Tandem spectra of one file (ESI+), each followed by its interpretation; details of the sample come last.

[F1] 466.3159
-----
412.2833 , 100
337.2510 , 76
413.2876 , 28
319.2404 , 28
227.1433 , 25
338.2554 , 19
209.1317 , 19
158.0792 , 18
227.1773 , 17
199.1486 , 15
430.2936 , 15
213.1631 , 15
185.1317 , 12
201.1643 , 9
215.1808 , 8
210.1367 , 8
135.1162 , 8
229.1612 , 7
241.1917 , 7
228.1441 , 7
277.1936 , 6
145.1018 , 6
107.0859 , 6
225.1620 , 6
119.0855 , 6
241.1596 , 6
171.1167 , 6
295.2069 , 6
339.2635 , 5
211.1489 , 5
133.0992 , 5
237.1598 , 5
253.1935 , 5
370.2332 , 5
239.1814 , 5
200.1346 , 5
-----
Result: C26H43NO6, [M+H]+: glycocholic acid or an isomer (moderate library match). C1CC2C3C(O)CC4CC(O)CCC4(C)C3CC(O)C2(C)C1C(C)CCC(=O)NCC(=O)O Alternative with the same formula: glycohyocholic acid (CC(CCC(=O)NCC(=O)O)C1CCC2C3C(O)C(O)C4CC(O)CCC4(C)C3CCC12C). tR 251 s.
Fragment ions: 107.0859 C8H11+ | 119.0855 C9H11+ | 135.1162 C10H15+ | 145.1018 C11H13+ | 171.1167 C13H15+ | 185.1317 C14H17+ | 199.1486 C15H19+ | 201.1643 C15H21+ | 209.1317 C16H17+ | 211.1489 C16H19+ | 213.1631 C16H21+ | 215.1808 C16H23+ | 225.1620 C17H21+ | 227.1433 C16H19O+ | 319.2404 C24H31+ | 337.2510 C24H33O+ | 412.2833 C26H38NO3+ (loss of 3 H2O) | 430.2936 C26H40NO4+ (loss of 2 H2O)

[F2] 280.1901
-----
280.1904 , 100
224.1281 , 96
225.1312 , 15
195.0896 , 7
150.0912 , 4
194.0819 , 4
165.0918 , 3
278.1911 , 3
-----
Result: C16H26NO3+; most likely C16H25NO3 as [M+H]+. No structure assigned. Estimated probability 0.97. tR 347 s.
Fragment ions: 150.0912 C9H12NO+ | 224.1281 C12H18NO3+ (loss of C4H8) | 280.1904 C16H26NO3+ precursor

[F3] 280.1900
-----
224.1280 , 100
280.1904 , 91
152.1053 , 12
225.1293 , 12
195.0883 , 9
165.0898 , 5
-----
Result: C16H26NO3+; most likely C16H25NO3 as [M+H]+. No structure assigned. Estimated probability 0.97. tR 350 s.
Fragment ions: 165.0898 C10H13O2+ | 224.1280 C12H18NO3+ (loss of C4H8) | 280.1904 C16H26NO3+ precursor

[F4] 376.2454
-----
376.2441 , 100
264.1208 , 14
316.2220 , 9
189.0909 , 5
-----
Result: The ion is C20H35NNaO4+. Estimated probability 0.95. tR 404 s.
Ranked candidates for C20H35NO4 [M+Na]+: C=CCC(CC=C)(CCN(C)C(=O)OC(C)(C)C)C(=O)OC(C)(C)C: 0.11 | none of these: 0.89
Fragment ions: 189.0909 C12H13O2+ | 264.1208 C12H19NNaO4+ | 316.2220 C18H31NNaO2+ (loss of C2H4O2) | 376.2441 C20H35NNaO4+ precursor

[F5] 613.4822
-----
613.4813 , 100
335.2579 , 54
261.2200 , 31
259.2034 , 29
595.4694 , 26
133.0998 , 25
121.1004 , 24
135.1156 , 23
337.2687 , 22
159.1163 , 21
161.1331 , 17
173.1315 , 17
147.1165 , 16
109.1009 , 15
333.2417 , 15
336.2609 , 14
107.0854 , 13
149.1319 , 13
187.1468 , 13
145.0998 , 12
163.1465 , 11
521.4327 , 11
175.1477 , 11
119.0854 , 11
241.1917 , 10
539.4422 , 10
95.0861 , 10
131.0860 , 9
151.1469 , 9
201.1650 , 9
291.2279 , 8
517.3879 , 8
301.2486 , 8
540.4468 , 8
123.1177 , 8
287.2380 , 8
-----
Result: C39H65O5+; most likely C39H64O5 as [M+H]+. No structure assigned. Class: Glycerolipids. Estimated probability 0.93. tR 498 s.
Fragment ions: 95.0861 C7H11+ | 107.0854 C8H11+ | 109.1009 C8H13+ | 119.0854 C9H11+ | 121.1004 C9H13+ | 123.1177 C9H15+ | 131.0860 C10H11+ | 133.0998 C10H13+ | 135.1156 C10H15+ | 145.0998 C11H13+ | 147.1165 C11H15+ | 149.1319 C11H17+ | 151.1469 C11H19+ | 159.1163 C12H15+ | 161.1331 C12H17+ | 173.1315 C13H17+ | 175.1477 C13H19+ | 187.1468 C14H19+ | 201.1650 C15H21+ | 259.2034 C18H27O+ | 261.2200 C18H29O+ | 287.2380 C20H31O+ | 333.2417 C21H33O3+ | 335.2579 C21H35O3+ | 517.3879 C32H53O5+ (loss of C7H12) | 521.4327 C36H57O2+ (loss of C3H8O3) | 539.4422 C36H59O3+ (loss of C3H6O2) | 595.4694 C39H63O4+ (loss of H2O) | 613.4813 C39H65O5+ precursor

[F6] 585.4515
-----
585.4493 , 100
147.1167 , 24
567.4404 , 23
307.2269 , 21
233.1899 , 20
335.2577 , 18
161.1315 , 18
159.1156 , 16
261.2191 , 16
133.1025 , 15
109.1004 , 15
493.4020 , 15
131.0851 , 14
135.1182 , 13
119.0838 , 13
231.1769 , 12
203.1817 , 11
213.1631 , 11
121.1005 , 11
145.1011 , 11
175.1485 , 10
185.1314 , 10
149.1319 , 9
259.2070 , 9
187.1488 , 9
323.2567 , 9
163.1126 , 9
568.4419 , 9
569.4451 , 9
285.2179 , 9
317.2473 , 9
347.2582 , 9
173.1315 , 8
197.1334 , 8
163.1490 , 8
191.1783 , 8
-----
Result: Tentative composition C37H61O5+. tR 509 s.
Fragment ions: 109.1004 C8H13+ | 121.1005 C9H13+ | 131.0851 C10H11+ | 145.1011 C11H13+ | 147.1167 C11H15+ | 149.1319 C11H17+ | 159.1156 C12H15+ | 161.1315 C12H17+ | 163.1126 C11H15O+ | 163.1490 C12H19+ | 173.1315 C13H17+ | 175.1485 C13H19+ | 185.1314 C14H17+ | 187.1488 C14H19+ | 191.1783 C14H23+ | 197.1334 C15H17+ | 213.1631 C16H21+ | 233.1899 C16H25O+ | 259.2070 C18H27O+ | 261.2191 C18H29O+ | 307.2269 C19H31O3+ | 317.2473 C21H33O2+ | 323.2567 C20H35O3+ | 335.2577 C21H35O3+ | 347.2582 C22H35O3+ | 493.4020 C34H53O2+ (loss of C3H8O3) | 567.4404 C37H59O4+ (loss of H2O) | 585.4493 C37H61O5+ precursor

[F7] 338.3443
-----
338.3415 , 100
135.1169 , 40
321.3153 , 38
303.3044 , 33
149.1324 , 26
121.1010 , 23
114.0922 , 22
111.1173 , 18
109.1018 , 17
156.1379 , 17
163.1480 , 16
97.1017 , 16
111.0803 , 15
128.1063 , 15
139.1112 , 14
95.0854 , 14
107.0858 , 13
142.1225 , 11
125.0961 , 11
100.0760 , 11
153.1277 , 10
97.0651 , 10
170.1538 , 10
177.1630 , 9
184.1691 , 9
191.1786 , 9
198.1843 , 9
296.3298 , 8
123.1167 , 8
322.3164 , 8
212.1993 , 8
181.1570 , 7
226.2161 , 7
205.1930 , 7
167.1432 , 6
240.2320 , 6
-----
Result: [M+H]+ of FA 22:1 amide, C22H43NO. Estimated probability 0.98. tR 517 s.
Fragment ions: 95.0854 C7H11+ | 97.0651 C6H9O+ | 97.1017 C7H13+ | 100.0760 C5H10NO+ | 107.0858 C8H11+ | 109.1018 C8H13+ | 111.0803 C7H11O+ | 111.1173 C8H15+ | 114.0922 C6H12NO+ | 121.1010 C9H13+ | 123.1167 C9H15+ | 125.0961 C8H13O+ | 128.1063 C7H14NO+ | 135.1169 C10H15+ | 139.1112 C9H15O+ | 142.1225 C8H16NO+ | 149.1324 C11H17+ | 153.1277 C10H17O+ | 156.1379 C9H18NO+ | 163.1480 C12H19+ | 167.1432 C11H19O+ | 170.1538 C10H20NO+ | 177.1630 C13H21+ | 184.1691 C11H22NO+ | 198.1843 C12H24NO+ | 212.1993 C13H26NO+ | 226.2161 C14H28NO+ | 240.2320 C15H30NO+ (loss of C7H14) | 296.3298 C20H42N+ (loss of C2H2O) | 303.3044 C22H39+ (loss of H2O + NH3) | 321.3153 C22H41O+ (loss of NH3) | 338.3415 C22H44NO+ precursor

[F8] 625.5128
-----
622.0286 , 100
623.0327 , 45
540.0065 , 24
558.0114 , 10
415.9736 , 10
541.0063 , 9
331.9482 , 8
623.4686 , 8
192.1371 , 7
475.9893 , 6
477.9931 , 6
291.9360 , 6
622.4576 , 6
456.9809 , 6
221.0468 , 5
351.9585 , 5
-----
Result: No annotation. tR 534 s.

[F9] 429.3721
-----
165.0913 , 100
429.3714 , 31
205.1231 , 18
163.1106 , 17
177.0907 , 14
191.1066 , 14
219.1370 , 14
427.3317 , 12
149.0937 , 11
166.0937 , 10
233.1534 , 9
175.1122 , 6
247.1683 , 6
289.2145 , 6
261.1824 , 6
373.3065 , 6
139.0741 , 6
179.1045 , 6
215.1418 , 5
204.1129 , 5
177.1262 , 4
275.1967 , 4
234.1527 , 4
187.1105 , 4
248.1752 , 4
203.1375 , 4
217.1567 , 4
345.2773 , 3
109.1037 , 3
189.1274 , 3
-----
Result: The ion is C29H49O2+. Class: Prenol lipids. Estimated probability 0.99. tR 554 s.
Ranked candidates: Cc1c(C)c2c(c(C)c1O)C=CC(C)(CCCC(C)CCCC(C)CCCC(C)C)O2 as [M+H]+: 0.12 | Tocopherylquinone, CC1=C(C)C(=O)C(CCC(C)(O)CCCC(C)CCCC(C)CCCC(C)C)=C(C)C1=O as [M+H-H2O]+: 0.09 | Cc1c(C)c2c(c(C)c1O)CCC(C)(CCCC(C)CCCC(C)CCCC(C)(C)O)O2 as [M+H-H2O]+: 0.04 | 13-hydroxy-alpha-tocopherol, Cc1c(C)c2c(c(C)c1O)CCC(C)(CCCC(C)CCCC(C)CCCC(C)CO)O2 as [M+H-H2O]+: 0.03 | none of these: 0.72
Fragment ions: 139.0741 C8H11O2+ | 163.1106 C11H15O+ | 165.0913 C10H13O2+ | 175.1122 C12H15O+ | 177.0907 C11H13O2+ | 177.1262 C12H17O+ | 191.1066 C12H15O2+ | 205.1231 C13H17O2+ | 215.1418 C15H19O+ | 219.1370 C14H19O2+ | 233.1534 C15H21O2+ | 247.1683 C16H23O2+ | 289.2145 C19H29O2+ | 429.3714 C29H49O2+ precursor

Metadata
Sample origin: Capsicum annuum
Instrument: maXis
Study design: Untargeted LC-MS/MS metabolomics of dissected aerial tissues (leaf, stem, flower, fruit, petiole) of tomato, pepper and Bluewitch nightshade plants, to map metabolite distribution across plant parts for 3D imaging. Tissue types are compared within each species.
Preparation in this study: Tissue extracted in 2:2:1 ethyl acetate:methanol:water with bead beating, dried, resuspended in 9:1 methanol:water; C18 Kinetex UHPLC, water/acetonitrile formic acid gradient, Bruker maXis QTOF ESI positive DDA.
Run details: material: green leaf; method: maXis QTOF, C18, positive mode
Title: 3D Nightshade MaXis
